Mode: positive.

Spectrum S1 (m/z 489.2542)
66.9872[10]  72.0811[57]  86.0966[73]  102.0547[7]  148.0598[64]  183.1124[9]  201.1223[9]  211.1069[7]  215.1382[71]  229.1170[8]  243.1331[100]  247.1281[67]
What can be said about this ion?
Ion formula C21H37N4O9+; adduct and structure open. Likely class: Polypeptides. Eluted at 540 s.
Peak assignments: 72.0811 = C4H10N+; 86.0966 = C5H12N+; 102.0547 = C4H8NO2+; 148.0598 = C5H10NO4+; 183.1124 = C9H15N2O2+; 201.1223 = C9H17N2O3+; 211.1069 = C10H15N2O3+; 215.1382 = C10H19N2O3+; 229.1170 = C10H17N2O4+; 243.1331 = C11H19N2O4+; 247.1281 = C10H19N2O5+

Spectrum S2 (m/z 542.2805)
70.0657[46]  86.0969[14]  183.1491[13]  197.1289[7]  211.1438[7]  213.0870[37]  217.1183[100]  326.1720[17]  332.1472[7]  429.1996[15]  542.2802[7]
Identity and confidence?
Likely formula C24H39N5O9 ([M+H]+, ion C24H40N5O9+). Eluted at 548 s.
Peak assignments: 70.0657 = C4H8N+; 86.0969 = C5H12N+; 183.1491 = C10H19N2O+; 197.1289 = C10H17N2O2+; 211.1438 = C11H19N2O2+; 213.0870 = C9H13N2O4+; 217.1183 = C9H17N2O4+; 326.1720 = C17H26O6+•; 542.2802 = C24H40N5O9+ precursor

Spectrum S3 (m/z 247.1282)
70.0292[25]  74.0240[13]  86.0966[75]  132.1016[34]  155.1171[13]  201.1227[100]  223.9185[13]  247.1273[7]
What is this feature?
Likely formula C10H18N2O5 ([M+H]+, ion C10H19N2O5+). Eluted at 223 s.
Ranked candidates for C10H18N2O5 [M+H]+: beta-Aspartylleucine, CC(C)CC(NC(=O)CC(N)C(=O)O)C(=O)O (25%); Asp-Ile, CCC(C)C(NC(=O)C(N)CC(=O)O)C(=O)O (3%); something else (72%)
Peak assignments: 70.0292 = C3H4NO+; 74.0240 = C2H4NO2+; 86.0966 = C5H12N+; 132.1016 = C6H14NO2+; 155.1171 = C8H15N2O+; 201.1227 = C9H17N2O3+; 247.1273 = C10H19N2O5+ precursor

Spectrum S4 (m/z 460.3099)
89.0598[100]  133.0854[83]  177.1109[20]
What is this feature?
Likely formula C20H42O10 ([M+NH4]+, ion C20H46NO10+). Likely class: Organooxygen compounds. Eluted at 583 s.
Ranked candidates for C20H42O10 [M+NH4]+: OCCOCCOCCOCCOCCCCOCCOCCOCCOCCO (48%); PEG-10EO, CCOCCOCCOCCOCCOCCOCCOCCOCCOCCO (8%); something else (44%)
Peak assignments: 89.0598 = C4H9O2+; 133.0854 = C6H13O3+; 177.1109 = C8H17O4+

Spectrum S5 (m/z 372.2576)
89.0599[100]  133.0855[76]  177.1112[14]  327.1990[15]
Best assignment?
Likely formula C16H34O8 ([M+NH4]+, ion C16H38NO8+). Likely class: Organooxygen compounds. Eluted at 551 s.
Ranked candidates for C16H34O8 [M+NH4]+: CCOCCOCCOCCOCCOCCOCCOCCO (20%); something else (80%)
Peak assignments: 89.0599 = C4H9O2+; 133.0855 = C6H13O3+; 177.1112 = C8H17O4+

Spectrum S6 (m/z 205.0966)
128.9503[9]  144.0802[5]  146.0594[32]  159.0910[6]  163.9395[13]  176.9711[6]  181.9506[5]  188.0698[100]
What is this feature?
Putatively Tryptophan (C11H12N2O2, [M+H]+): NC(Cc1c[nH]c2ccccc12)C(=O)O Could also be O=C(O)CNCc1c[nH]c2ccccc12. Eluted at 431 s.
Peak assignments: 144.0802 = C10H10N+; 146.0594 = C9H8NO+; 159.0910 = C10H11N2+; 188.0698 = C11H10NO2+

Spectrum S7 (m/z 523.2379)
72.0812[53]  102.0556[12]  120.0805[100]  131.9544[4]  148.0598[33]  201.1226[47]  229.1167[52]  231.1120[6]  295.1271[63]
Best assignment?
Likely formula C24H34N4O9 ([M+H]+, ion C24H35N4O9+). Likely class: Polypeptides. Eluted at 575 s.
Ranked candidates for C24H34N4O9 [M+H]+: CC(C)CC(N)C(=O)NC(CC(=O)O)C(=O)NC(Cc1ccccc1)C(=O)NC(CCC(=O)O)C(=O)O (in silico) (15%); CCC(C)C(N)C(=O)NC(CC(=O)O)C(=O)NC(Cc1ccccc1)C(=O)NC(CCC(=O)O)C(=O)O (in silico) (3%); something else (82%)
Peak assignments: 72.0812 = C4H10N+; 102.0556 = C4H8NO2+; 120.0805 = C8H10N+; 148.0598 = C5H10NO4+; 201.1226 = C9H17N2O3+; 231.1120 = C13H15N2O2+

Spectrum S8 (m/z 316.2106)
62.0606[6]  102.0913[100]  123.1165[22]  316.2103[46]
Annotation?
Likely formula C16H29NO5 ([M+H]+, ion C16H30NO5+). Likely class: Fatty Acyls. Eluted at 563 s.
Ranked candidates for C16H29NO5 [M+H]+: COC(=O)CCC(=O)OCCN1C(C)(C)CC(O)CC1(C)C (11%); CC1(C)CC(OC(=O)CCCC(=O)O)CC(C)(C)N1CCO (in silico) (3%); COC(=O)CCC(=O)OC1CC(C)(C)N(CCO)C(C)(C)C1 (in silico) (3%); something else (83%)
Peak assignments: 62.0606 = C2H8NO+; 102.0913 = C5H12NO+; 123.1165 = C9H15+; 316.2103 = C16H30NO5+ precursor

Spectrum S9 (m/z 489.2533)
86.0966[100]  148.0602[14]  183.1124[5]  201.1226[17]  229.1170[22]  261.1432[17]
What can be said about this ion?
Ion formula C21H37N4O9+; adduct and structure open. Likely class: Polypeptides. Eluted at 580 s.
Peak assignments: 86.0966 = C5H12N+; 148.0602 = C5H10NO4+; 183.1124 = C9H15N2O2+; 201.1226 = C9H17N2O3+; 261.1432 = C11H21N2O5+

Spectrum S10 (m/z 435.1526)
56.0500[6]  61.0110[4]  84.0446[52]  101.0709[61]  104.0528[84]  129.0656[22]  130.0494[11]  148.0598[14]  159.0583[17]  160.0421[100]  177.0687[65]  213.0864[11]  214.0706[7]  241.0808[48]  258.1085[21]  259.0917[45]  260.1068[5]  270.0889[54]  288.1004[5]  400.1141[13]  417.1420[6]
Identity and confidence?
Likely formula C16H26N4O8S ([M+H]+, ion C16H27N4O8S+). Eluted at 448 s.
Ranked candidates for C16H26N4O8S [M+H]+: CSCCC(NC=O)C(=O)NC(CCC(N)=O)C(=O)NC(CCC(=O)O)C(=O)O (in silico) (15%); something else (85%)
Peak assignments: 56.0500 = C3H6N+; 61.0110 = C2H5S+; 84.0446 = C4H6NO+; 101.0709 = C4H9N2O+; 104.0528 = C4H10NS+; 129.0656 = C5H9N2O2+; 130.0494 = C5H8NO3+; 148.0598 = C5H10NO4+; 159.0583 = C6H11N2OS+; 160.0421 = C6H10NO2S+; 213.0864 = C9H13N2O4+; 214.0706 = C9H12NO5+; 241.0808 = C10H13N2O5+; 258.1085 = C10H16N3O5+; 259.0917 = C10H15N2O6+; 260.1068 = C10H18N3O3S+; 288.1004 = C11H18N3O4S+; 417.1420 = C16H25N4O7S+

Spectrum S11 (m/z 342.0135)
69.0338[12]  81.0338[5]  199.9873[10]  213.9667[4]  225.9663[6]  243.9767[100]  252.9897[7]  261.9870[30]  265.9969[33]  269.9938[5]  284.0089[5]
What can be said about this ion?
Not annotated. Eluted at 153 s.

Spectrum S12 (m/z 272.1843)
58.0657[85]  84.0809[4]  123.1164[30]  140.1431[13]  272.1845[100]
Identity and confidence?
Likely formula C14H25NO4 ([M+H]+, ion C14H26NO4+). Likely class: Fatty Acyls. Eluted at 572 s.
Ranked candidates for C14H25NO4 [M+H]+: COC(=O)CCC(=O)OC1CC(C)(C)NC(C)(C)C1 (25%); CC1(C)CC(OC(=O)CCCC(=O)O)CC(C)(C)N1 (23%); CC(CC(=O)OC1CC(C)(C)NC(C)(C)C1)C(=O)O (4%); something else (48%)
Peak assignments: 58.0657 = C3H8N+; 84.0809 = C5H10N+; 123.1164 = C9H15+; 140.1431 = C9H18N+; 272.1845 = C14H26NO4+ precursor

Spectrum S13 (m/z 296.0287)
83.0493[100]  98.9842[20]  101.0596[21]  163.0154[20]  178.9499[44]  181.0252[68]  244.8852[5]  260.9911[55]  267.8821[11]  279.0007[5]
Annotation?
Likely formula C5H12O9P2 ([M+NH4]+, ion C5H16NO9P2+). Eluted at 151 s.
Ranked candidates for C5H12O9P2 [M+NH4]+: 3-Methyl-1,2,3,4-tetrahydroxybutane-1,3-cyclic bisphosphate, CC1(CO)OP(=O)(O)OP(=O)(O)OCC1O (42%); O=P(O)(O)OP(=O)(O)OCC1OCCC1O (23%); something else (35%)
Peak assignments: 83.0493 = C5H7O+; 98.9842 = H4O4P+; 101.0596 = C5H9O2+; 178.9499 = H5O7P2+; 260.9911 = C5H11O8P2+

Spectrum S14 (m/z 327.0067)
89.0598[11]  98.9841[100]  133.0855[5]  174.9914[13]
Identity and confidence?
Ion formula C9H19Cl3O4P+; adduct and structure open. Likely class: Organic phosphoric acids and derivatives. Eluted at 554 s.
Ranked candidates for C9H18Cl3O4P [M+H]+: Tris(1-chloro-2-propyl)phosphate, CC(CCl)OP(=O)(OC(C)CCl)OC(C)CCl (28%); bis(1-chloropropan-2-yl) 2-chloropropyl phosphate, CC(Cl)COP(=O)(OC(C)CCl)OC(C)CCl (5%); Tris(2-chloropropyl) phosphate, CC(Cl)COP(=O)(OCC(C)Cl)OCC(C)Cl (4%); something else (63%)

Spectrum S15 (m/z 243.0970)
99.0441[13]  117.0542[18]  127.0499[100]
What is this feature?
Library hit: Thymidine; C10H14N2O5; [M+H]+; n1c(O)c(C)cn(C2CC(O)C(CO)O2)c1=O. Eluted at 155 s.
Peak assignments: 99.0441 = C5H7O2+; 117.0542 = C5H9O3+; 127.0499 = C5H7N2O2+

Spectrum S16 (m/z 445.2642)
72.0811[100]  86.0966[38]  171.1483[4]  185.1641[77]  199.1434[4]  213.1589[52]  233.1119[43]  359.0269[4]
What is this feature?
Likely formula C20H36N4O7 ([M+H]+, ion C20H37N4O7+). Eluted at 557 s.
Ranked candidates for C20H36N4O7 [M+H]+: CC(C)CC(N)C(=O)NC(C(=O)NC(C(=O)NC(CC(=O)O)C(=O)O)C(C)C)C(C)C (in silico) (9%); CC(C)CC(NC(=O)C(N)C(C)C)C(=O)NC(C(=O)NC(CC(=O)O)C(=O)O)C(C)C (in silico) (4%); something else (87%)
Peak assignments: 72.0811 = C4H10N+; 86.0966 = C5H12N+; 171.1483 = C9H19N2O+; 185.1641 = C10H21N2O+; 199.1434 = C10H19N2O2+; 213.1589 = C11H21N2O2+

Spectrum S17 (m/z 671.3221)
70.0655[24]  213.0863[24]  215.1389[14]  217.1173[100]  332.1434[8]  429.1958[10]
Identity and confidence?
No confident match or formula. Eluted at 563 s.

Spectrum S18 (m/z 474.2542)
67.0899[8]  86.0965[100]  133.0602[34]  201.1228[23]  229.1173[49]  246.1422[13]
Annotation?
Ion formula C20H36N5O8+; adduct and structure open. Eluted at 554 s.
Peak assignments: 86.0965 = C5H12N+; 133.0602 = C4H9N2O3+; 201.1228 = C9H17N2O3+; 229.1173 = C10H17N2O4+

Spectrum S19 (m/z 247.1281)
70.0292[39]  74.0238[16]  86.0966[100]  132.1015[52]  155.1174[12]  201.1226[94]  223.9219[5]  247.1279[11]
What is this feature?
Likely formula C10H18N2O5 ([M+H]+, ion C10H19N2O5+). Eluted at 255 s.
Ranked candidates for C10H18N2O5 [M+H]+: beta-Aspartylleucine, CC(C)CC(NC(=O)CC(N)C(=O)O)C(=O)O (25%); Asp-Ile, CCC(C)C(NC(=O)C(N)CC(=O)O)C(=O)O (3%); something else (72%)
Peak assignments: 70.0292 = C3H4NO+; 74.0238 = C2H4NO2+; 86.0966 = C5H12N+; 132.1015 = C6H14NO2+; 155.1174 = C8H15N2O+; 201.1226 = C9H17N2O3+; 247.1279 = C10H19N2O5+ precursor

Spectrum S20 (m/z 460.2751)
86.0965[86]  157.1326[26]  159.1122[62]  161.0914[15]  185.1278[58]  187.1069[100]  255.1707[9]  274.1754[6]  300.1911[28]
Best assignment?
Likely formula C20H37N5O7 ([M+H]+, ion C20H38N5O7+). Likely class: Carboxylic acids and derivatives. Eluted at 560 s.
Ranked candidates for C20H37N5O7 [M+H]+: CCC(C)C(NC(=O)C(NC(=O)C(N)CO)C(C)C)C(=O)NC(C)C(=O)NC(C)C(=O)O (in silico) (11%); something else (89%)
Peak assignments: 86.0965 = C5H12N+; 157.1326 = C8H17N2O+; 159.1122 = C7H15N2O2+; 161.0914 = C6H13N2O3+; 185.1278 = C9H17N2O2+; 187.1069 = C8H15N2O3+; 255.1707 = C13H23N2O3+; 274.1754 = C12H24N3O4+; 300.1911 = C14H26N3O4+

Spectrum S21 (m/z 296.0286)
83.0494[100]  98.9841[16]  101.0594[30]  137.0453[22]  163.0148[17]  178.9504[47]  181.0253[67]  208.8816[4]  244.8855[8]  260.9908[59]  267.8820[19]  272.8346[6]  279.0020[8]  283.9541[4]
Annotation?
Likely formula C5H12O9P2 ([M+NH4]+, ion C5H16NO9P2+). Eluted at 194 s.
Ranked candidates for C5H12O9P2 [M+NH4]+: 3-Methyl-1,2,3,4-tetrahydroxybutane-1,3-cyclic bisphosphate, CC1(CO)OP(=O)(O)OP(=O)(O)OCC1O (42%); O=P(O)(O)OP(=O)(O)OCC1OCCC1O (23%); something else (35%)
Peak assignments: 83.0494 = C5H7O+; 98.9841 = H4O4P+; 101.0594 = C5H9O2+; 178.9504 = H5O7P2+; 279.0020 = C5H13O9P2+

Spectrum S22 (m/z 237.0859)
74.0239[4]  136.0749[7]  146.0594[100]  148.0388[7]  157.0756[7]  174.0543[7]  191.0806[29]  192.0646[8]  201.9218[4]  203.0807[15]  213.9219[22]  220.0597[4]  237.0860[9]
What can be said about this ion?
Likely formula C11H12N2O4 ([M+H]+, ion C11H13N2O4+). Eluted at 447 s.
Ranked candidates for C11H12N2O4 [M+H]+: Formylkynurenine, NC(CC(=O)c1ccccc1NC=O)C(=O)O (35%); 3-(3-hydroxy-2-oxo-2,3-dihydro-1H-indol-3-yl)-alanine, NC(CC1(O)C(=O)Nc2ccccc21)C(=O)O (11%); O=C(O)C1CC2(O)c3ccccc3NC2(O)N1 (7%); 4-(2-aminophenyl)-2-formamido-4-oxobutanoic acid, Nc1ccccc1C(=O)CC(NC=O)C(=O)O (6%); 2-amino-3-(3,4-dihydroxyindol-3-yl)propanoic acid, NC(CC1(O)C=Nc2cccc(O)c21)C(=O)O (6%); something else (35%)
Peak assignments: 74.0239 = C2H4NO2+; 136.0749 = C8H10NO+; 146.0594 = C9H8NO+; 148.0388 = C8H6NO2+; 157.0756 = C10H9N2+; 174.0543 = C10H8NO2+; 191.0806 = C10H11N2O2+; 192.0646 = C10H10NO3+; 220.0597 = C11H10NO4+; 237.0860 = C11H13N2O4+ precursor

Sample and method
Source: Planococcus maritimus
Mass spectrometer: Q Exactive Plus
Preparation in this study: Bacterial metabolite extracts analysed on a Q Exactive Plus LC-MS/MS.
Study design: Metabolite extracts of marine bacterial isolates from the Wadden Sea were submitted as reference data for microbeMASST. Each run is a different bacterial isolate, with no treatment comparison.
Setting: Wadden Sea isolate
Material: bacterial metabolite extract
Data set: microbeMASST submission MPI Bremen
